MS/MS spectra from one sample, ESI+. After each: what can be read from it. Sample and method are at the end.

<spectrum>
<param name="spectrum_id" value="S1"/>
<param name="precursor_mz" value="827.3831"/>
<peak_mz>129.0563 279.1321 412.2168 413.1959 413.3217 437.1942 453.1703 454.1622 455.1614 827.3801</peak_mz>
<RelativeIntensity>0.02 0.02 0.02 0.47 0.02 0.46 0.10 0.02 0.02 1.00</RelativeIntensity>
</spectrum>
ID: No confident match or formula. RT = 40 s

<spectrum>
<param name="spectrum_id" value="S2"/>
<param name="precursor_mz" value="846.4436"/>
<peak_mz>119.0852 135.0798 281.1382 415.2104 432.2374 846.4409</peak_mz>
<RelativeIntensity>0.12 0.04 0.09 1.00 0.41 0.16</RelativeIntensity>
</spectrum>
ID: Unassigned. RT = 43 s

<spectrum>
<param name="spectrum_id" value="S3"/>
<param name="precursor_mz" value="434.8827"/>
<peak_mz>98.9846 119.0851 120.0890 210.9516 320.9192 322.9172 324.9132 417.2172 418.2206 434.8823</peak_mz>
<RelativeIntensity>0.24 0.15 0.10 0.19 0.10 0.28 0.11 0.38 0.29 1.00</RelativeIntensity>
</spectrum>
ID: Not annotated. RT = 47 s

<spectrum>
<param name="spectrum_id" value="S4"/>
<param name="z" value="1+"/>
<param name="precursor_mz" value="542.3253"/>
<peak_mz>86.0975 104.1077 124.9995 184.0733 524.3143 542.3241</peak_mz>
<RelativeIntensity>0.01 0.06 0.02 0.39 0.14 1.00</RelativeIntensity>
<ion>"" "C5H14NO+" "C2H6O4P+" "C5H15NO4P+" "C28H47NO6P+ loss of H2O" "C28H49NO7P+ precursor"</ion>
</spectrum>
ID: lysophosphatidylcholine; LPC 20:5; C28H48NO7P; [M+H]+. Double-bond position and branching are not determined. RT = 54 s

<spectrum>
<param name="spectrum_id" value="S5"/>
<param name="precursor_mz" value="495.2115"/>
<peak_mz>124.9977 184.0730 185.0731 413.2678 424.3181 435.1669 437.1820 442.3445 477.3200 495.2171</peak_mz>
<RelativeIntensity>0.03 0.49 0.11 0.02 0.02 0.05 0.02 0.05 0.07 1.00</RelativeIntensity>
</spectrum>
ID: No confident match or formula. RT = 60 s

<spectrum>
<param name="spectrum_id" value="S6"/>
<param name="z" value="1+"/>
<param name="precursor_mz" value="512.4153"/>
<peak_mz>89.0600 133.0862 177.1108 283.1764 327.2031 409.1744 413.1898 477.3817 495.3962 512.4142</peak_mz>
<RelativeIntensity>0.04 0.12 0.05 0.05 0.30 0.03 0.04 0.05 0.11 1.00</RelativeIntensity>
<ion>"C4H9O2+" "C6H13O3+" "" "C12H27O7+" "C14H31O8+" "" "" "C26H53O7+ loss of H2O + NH3" "" "C26H58NO8+ precursor"</ion>
</spectrum>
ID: C26H58NO8+; most likely C26H54O8 as [M+NH4]+. No structure assigned. Likely class: Organooxygen compounds. Estimated probability 0.94. RT = 60 s.
Ranked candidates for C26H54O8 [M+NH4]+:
- Dodecylheptaglycol, CCCCCCCCCCCCOCCOCCOCCOCCOCCOCCOCCO 14%
- CCCCCCCCCCC(C)OCCOCCOCCOCCOCCOCCOCCO (in silico) 7%
- CCCCCCCC(CCCC)OCCOCCOCCOCCOCCOCCOCCO 6%
- not listed 73%

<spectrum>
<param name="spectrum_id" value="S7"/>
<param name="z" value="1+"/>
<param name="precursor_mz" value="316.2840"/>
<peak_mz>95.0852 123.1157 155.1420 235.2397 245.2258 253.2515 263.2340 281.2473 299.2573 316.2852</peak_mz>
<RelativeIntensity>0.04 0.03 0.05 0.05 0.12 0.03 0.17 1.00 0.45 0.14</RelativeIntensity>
<ion>"" "" "" "" "C18H29+ loss of H9NO3" "" "" "C18H33O2+ loss of H2O + NH3" "C18H35O3+ loss of NH3" "C18H38NO3+ precursor"</ion>
</spectrum>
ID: C18H38NO3+; most likely C18H34O3 as [M+NH4]+. No structure assigned. Likely class: Fatty Acyls. Estimated probability 0.98. RT = 64 s.
Ranked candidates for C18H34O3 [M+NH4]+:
- 10-Oxooctadecanoic acid, CCCCCCCCC(=O)CCCCCCCCC(=O)O 19%
- FA 18:1+1O, CCCCCCCCC1OC1CCCCCCCC(=O)O 13%
- 9-Oxooctadecanoic acid, CCCCCCCCCC(=O)CCCCCCCC(=O)O 10%
- 8-oxo-octadecanoic acid, CCCCCCCCCCC(=O)CCCCCCC(=O)O 3%
- 12-Oxooctadecanoic acid, CCCCCCC(=O)CCCCCCCCCCC(=O)O 3%
- not listed 52%

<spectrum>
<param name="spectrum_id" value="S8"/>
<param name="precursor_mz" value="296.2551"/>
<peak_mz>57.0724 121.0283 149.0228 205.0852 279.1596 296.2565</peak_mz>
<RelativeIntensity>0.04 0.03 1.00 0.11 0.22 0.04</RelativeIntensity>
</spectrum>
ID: Unknown. RT = 67 s

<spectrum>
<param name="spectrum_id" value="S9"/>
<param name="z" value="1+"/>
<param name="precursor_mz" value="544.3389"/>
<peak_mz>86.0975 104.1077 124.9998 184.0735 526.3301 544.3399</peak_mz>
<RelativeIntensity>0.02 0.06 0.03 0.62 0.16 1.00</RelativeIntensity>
<ion>"" "C5H14NO+" "C2H6O4P+" "C5H15NO4P+" "C28H49NO6P+ loss of H2O" "C28H51NO7P+ precursor"</ion>
</spectrum>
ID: lysophosphatidylcholine; LPC 20:4; C28H50NO7P; [M+H]+. RT = 69 s

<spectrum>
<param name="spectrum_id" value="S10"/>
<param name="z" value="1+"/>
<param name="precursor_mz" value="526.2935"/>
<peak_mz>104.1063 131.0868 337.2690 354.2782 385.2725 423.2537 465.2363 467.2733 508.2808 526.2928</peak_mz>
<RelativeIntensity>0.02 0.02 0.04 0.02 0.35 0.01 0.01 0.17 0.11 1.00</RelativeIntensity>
<ion>"" "" "" "" "" "" "" "" "C27H43NO6P+ loss of H2O" "C27H45NO7P+ precursor"</ion>
</spectrum>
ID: lysophosphatidylethanolamine; LPE 22:6; C27H44NO7P; [M+H]+. The chain is known only by its carbons and double bonds. RT = 72 s

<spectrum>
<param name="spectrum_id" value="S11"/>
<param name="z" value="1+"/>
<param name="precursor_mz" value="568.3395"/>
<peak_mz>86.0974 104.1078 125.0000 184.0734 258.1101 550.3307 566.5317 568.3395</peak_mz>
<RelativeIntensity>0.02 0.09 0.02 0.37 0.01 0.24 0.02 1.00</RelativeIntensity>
<ion>"C5H12N+" "C5H14NO+" "C2H6O4P+" "C5H15NO4P+" "" "C30H49NO6P+ loss of H2O" "" "C30H51NO7P+ precursor"</ion>
</spectrum>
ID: LPC 22:6, C30H50NO7P, [M+H]+; lysophosphatidylcholine by its class-specific fragments. Double-bond position and branching are not determined. RT = 76 s

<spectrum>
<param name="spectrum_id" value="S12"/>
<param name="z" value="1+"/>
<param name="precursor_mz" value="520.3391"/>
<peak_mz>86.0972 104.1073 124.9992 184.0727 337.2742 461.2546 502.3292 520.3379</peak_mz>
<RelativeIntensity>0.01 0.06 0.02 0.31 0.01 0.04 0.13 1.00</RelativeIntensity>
<ion>"" "C5H14NO+" "C2H6O4P+" "C5H15NO4P+" "" "" "C26H49NO6P+ loss of H2O" "C26H51NO7P+ precursor"</ion>
</spectrum>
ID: lysophosphatidylcholine; LPC 18:2; C26H50NO7P; [M+H]+. The chain is known only by its carbons and double bonds. RT = 87 s

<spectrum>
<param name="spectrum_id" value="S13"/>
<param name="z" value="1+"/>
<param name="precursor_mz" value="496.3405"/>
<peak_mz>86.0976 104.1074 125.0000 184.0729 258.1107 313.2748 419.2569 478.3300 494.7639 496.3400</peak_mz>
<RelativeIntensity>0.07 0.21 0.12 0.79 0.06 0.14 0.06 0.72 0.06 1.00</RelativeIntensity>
<ion>"" "C5H14NO+" "C2H6O4P+" "C5H15NO4P+" "C8H21NO6P+" "C19H37O3+" "C21H40O6P+ loss of C3H11NO" "C24H49NO6P+ loss of H2O" "" "C24H51NO7P+ precursor"</ion>
</spectrum>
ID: Level 3: LPC 16:0 | C24H50NO7P | [M+H]+. RT = 90 s

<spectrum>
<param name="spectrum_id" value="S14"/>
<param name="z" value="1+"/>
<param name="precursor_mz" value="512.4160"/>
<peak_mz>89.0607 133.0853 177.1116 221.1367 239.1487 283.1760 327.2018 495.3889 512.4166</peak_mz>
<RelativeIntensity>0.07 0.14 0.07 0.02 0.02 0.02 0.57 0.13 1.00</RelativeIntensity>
<ion>"C4H9O2+" "C6H13O3+" "C8H17O4+" "" "" "C12H27O7+" "C14H31O8+" "C26H55O8+ loss of NH3" "C26H58NO8+ precursor"</ion>
</spectrum>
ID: C26H58NO8+; most likely C26H54O8 as [M+NH4]+. No structure assigned. Likely class: Organooxygen compounds. Estimated probability 0.97. RT = 92 s.
Ranked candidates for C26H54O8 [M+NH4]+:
- Dodecylheptaglycol, CCCCCCCCCCCCOCCOCCOCCOCCOCCOCCOCCO 14%
- CCCCCCCCCCC(C)OCCOCCOCCOCCOCCOCCOCCO (in silico) 7%
- CCCCCCCC(CCCC)OCCOCCOCCOCCOCCOCCOCCO 6%
- not listed 73%

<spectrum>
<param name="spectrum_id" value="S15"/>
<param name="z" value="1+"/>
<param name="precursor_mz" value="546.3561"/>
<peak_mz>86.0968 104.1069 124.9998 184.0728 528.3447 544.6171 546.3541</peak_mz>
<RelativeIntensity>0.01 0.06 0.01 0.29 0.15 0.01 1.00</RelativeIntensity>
<ion>"" "C5H14NO+" "C2H6O4P+" "C5H15NO4P+" "C28H51NO6P+ loss of H2O" "" "C28H53NO7P+ precursor"</ion>
</spectrum>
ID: Level 3: LPC 20:3 | C28H52NO7P | [M+H]+. Double-bond position and branching are not determined. RT = 93 s

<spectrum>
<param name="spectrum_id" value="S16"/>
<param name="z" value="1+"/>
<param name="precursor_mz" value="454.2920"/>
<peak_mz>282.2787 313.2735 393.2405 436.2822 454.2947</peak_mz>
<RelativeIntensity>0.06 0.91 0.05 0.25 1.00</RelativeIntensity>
<ion>"C18H36NO+" "C19H37O3+" "C19H38O6P+ loss of C2H7NO" "C21H43NO6P+ loss of H2O" "C21H45NO7P+ precursor"</ion>
</spectrum>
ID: Fragments are those of a lysophosphatidylethanolamine. Mass fits LPE 16:0, C21H44NO7P, as [M+H]+. The spectrum gives chain length, not branching or attachment site. RT = 95 s

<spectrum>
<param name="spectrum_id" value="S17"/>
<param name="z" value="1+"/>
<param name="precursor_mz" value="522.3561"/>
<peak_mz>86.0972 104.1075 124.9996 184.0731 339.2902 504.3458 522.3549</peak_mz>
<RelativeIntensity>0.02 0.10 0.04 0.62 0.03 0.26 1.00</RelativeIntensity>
<ion>"" "C5H14NO+" "C2H6O4P+" "C5H15NO4P+" "C21H39O3+" "C26H51NO6P+ loss of H2O" "C26H53NO7P+ precursor"</ion>
</spectrum>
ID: [M+H]+ of LPC 18:1, C26H52NO7P (rule-based lipid annotation). Double-bond position and branching are not determined. RT = 98 s

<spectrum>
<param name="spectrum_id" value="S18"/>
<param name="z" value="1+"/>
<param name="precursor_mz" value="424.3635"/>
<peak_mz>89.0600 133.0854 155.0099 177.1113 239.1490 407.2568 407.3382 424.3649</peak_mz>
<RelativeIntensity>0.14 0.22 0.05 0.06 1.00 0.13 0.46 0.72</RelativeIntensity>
<ion>"" "" "" "" "C10H23O6+" "" "C22H47O6+ loss of NH3" "C22H50NO6+ precursor"</ion>
</spectrum>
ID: [M+NH4]+ of C22H46O6: Laureth-5, CCCCCCCCCCCCOCCOCCOCCOCCOCCO, or an isomer much like it. Likely class: Organooxygen compounds. Estimated probability 0.95. RT = 100 s.
Ranked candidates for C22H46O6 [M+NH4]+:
- Laureth-5, CCCCCCCCCCCCOCCOCCOCCOCCOCCO 39%
- CCCCCCCCCCC(C)OCCOCCOCCOCCOCCO 4%
- not listed 57%

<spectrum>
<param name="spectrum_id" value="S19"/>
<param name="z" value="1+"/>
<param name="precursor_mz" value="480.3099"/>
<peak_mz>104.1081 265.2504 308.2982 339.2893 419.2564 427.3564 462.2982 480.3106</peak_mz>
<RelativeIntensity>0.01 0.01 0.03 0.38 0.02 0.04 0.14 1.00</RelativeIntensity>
<ion>"" "" "" "C21H39O3+" "C21H40O6P+ loss of C2H7NO" "" "C23H45NO6P+ loss of H2O" "C23H47NO7P+ precursor"</ion>
</spectrum>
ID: [M+H]+ of LPE 18:1, C23H46NO7P (rule-based lipid annotation). RT = 105 s

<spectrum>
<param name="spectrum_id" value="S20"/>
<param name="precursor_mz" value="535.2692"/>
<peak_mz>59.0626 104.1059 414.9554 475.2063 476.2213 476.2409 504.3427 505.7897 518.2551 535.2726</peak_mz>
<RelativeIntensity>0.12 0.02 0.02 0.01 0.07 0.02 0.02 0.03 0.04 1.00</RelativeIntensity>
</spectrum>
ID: Not annotated. RT = 105 s

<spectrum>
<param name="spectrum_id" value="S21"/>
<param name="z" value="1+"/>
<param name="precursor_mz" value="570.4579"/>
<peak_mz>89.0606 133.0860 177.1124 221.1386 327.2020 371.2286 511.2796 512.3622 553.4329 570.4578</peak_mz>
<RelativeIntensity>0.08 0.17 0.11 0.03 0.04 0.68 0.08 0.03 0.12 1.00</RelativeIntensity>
<ion>"C4H9O2+" "C6H13O3+" "C8H17O4+" "C10H21O5+" "C14H31O8+" "C16H35O9+" "" "" "C29H61O9+ loss of NH3" "C29H64NO9+ precursor"</ion>
</spectrum>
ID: C29H64NO9+; most likely C29H60O9 as [M+NH4]+. No structure assigned. Likely class: Organooxygen compounds. Estimated probability 0.96. RT = 111 s.
Ranked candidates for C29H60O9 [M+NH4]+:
- CCCCCCCCCCCC(C)OCCOCCOCCOCCOCCOCCOCCOCCO 23%
- CCCCCCCCCCCCCOCCOCCOCCOCCOCCOCCOCCOCCO 6%
- CCCCCCC(CCCCCC)OCCOCCOCCOCCOCCOCCOCCOCCO (in silico) 3%
- not listed 68%

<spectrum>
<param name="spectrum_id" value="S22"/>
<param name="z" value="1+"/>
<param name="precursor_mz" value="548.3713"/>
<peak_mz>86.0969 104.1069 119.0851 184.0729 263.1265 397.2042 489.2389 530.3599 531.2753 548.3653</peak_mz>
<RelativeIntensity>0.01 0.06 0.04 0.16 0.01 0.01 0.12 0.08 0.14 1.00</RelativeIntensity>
<ion>"C5H12N+" "C5H14NO+" "C9H11+" "C5H15NO4P+" "C15H19O4+" "" "" "C28H53NO6P+ loss of H2O" "" "C28H55NO7P+ precursor"</ion>
</spectrum>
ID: lysophosphatidylcholine; LPC 20:2; C28H54NO7P; [M+H]+. Double-bond position and branching are not determined. RT = 116 s

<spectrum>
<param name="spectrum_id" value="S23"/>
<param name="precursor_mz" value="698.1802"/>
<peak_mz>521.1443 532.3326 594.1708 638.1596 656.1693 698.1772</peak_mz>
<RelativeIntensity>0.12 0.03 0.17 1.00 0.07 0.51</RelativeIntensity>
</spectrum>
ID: Unknown. RT = 119 s

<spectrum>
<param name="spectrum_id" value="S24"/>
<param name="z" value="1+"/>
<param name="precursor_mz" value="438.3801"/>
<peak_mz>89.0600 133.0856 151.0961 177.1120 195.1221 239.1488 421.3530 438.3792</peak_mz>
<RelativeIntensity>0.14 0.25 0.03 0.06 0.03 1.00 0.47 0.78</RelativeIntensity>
<ion>"" "" "" "" "" "C10H23O6+" "C23H49O6+ loss of NH3" "C23H52NO6+ precursor"</ion>
</spectrum>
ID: C23H52NO6+; most likely C23H48O6 as [M+NH4]+. No structure assigned. Likely class: Organooxygen compounds. Estimated probability 0.98. RT = 121 s.
Ranked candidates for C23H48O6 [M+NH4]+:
- 2-[2-[2-[2-(2-tridecoxyethoxy)ethoxy]ethoxy]ethoxy]ethanol, CCCCCCCCCCCCCOCCOCCOCCOCCOCCO 20%
- CCCCCCCCCCCC(C)OCCOCCOCCOCCOCCO (in silico) 8%
- CC(C)CC(C)CCCC(C)CCOCCOCCOCCOCCOCCO 3%
- not listed 69%

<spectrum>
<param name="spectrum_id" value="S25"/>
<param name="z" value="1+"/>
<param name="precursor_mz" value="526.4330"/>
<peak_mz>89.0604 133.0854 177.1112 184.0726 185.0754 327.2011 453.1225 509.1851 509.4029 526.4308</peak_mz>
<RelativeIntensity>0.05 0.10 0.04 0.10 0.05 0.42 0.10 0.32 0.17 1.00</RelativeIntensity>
<ion>"" "" "" "C9H12O4+•" "" "C14H31O8+" "" "" "C27H57O8+ loss of NH3" "C27H60NO8+ precursor"</ion>
</spectrum>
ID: C27H60NO8+; most likely C27H56O8 as [M+NH4]+. No structure assigned. Likely class: Organooxygen compounds. Estimated probability 0.94. RT = 124 s.
Ranked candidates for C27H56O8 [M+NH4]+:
- CCCCCCCCCCCCCOCCOCCOCCOCCOCCOCCOCCO 12%
- CC(C)CCCCCCCCCCOCCOCCOCCOCCOCCOCCOCCO 7%
- CCCCCCCCCCCC(C)OCCOCCOCCOCCOCCOCCOCCO (in silico) 6%
- not listed 75%

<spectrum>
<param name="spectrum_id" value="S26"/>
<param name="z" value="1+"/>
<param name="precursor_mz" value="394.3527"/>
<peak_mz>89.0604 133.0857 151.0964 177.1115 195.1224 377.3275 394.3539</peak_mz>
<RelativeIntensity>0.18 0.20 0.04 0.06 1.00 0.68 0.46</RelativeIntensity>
<ion>"" "" "C6H15O4+" "" "C8H19O5+" "C21H45O5+ loss of NH3" "C21H48NO5+ precursor"</ion>
</spectrum>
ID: C21H48NO5+; most likely C21H44O5 as [M+NH4]+. No structure assigned. Likely class: Organooxygen compounds. Estimated probability 0.95. RT = 128 s.
Ranked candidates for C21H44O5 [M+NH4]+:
- 2-[2-[2-(2-tridecoxyethoxy)ethoxy]ethoxy]ethanol, CCCCCCCCCCCCCOCCOCCOCCOCCO 26%
- 2-[2-[2-[2-(11-methyldodecoxy)ethoxy]ethoxy]ethoxy]ethanol, CC(C)CCCCCCCCCCOCCOCCOCCOCCO 3%
- not listed 71%

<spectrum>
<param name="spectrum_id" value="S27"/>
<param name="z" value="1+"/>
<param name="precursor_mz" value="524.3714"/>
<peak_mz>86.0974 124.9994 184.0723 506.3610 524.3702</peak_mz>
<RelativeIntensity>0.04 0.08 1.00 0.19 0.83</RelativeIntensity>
<ion>"C5H12N+" "C2H6O4P+" "C5H15NO4P+" "C26H53NO6P+ loss of H2O" "C26H55NO7P+ precursor"</ion>
</spectrum>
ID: lysophosphatidylcholine; LPC 18:0; C26H54NO7P; [M+H]+. Branching and the place of the chain on the backbone are not determined. RT = 129 s

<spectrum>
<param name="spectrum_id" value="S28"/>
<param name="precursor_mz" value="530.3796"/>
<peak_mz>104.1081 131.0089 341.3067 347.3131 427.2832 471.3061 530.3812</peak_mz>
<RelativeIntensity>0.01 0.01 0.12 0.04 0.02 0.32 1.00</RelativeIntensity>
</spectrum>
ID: Unassigned. RT = 134 s

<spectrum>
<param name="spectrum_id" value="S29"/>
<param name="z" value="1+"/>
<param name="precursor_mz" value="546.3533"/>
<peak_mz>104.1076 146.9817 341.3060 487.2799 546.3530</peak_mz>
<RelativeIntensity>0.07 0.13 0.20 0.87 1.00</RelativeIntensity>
<ion>"C5H14NO+" "C2H5NaO4P+" "C21H41O3+" "C23H45NaO7P+ loss of C3H9N" "C26H54NNaO7P+ precursor"</ion>
</spectrum>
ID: Lipid LPC 18:0 (C26H54NO7P, [M+Na]+), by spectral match. Branching and the place of the chain on the backbone are not determined. (lysophosphatidylcholine). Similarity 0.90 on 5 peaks. RT = 134 s

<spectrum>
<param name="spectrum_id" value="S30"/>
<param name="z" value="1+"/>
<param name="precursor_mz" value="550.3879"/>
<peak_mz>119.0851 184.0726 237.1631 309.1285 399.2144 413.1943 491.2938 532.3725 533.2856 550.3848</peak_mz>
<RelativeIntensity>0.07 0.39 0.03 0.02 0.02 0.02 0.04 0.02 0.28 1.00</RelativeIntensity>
<ion>"C9H11+" "C5H15NO4P+" "" "" "" "" "" "" "" "C28H57NO7P+ precursor"</ion>
</spectrum>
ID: Level 3: LPC 20:1 | C28H56NO7P | [M+H]+. RT = 137 s

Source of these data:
Species: Rattus norvegicus
Method: RP LC-QTOF
Treatment: untrained control
Sex: Female
Time: 106 week of age
Material: plasma
Strain: low responder to training (LRT)
Study: Metabolomics Workbench ST000759 - GNPS - Age and exercise effect on metabolomics in rats
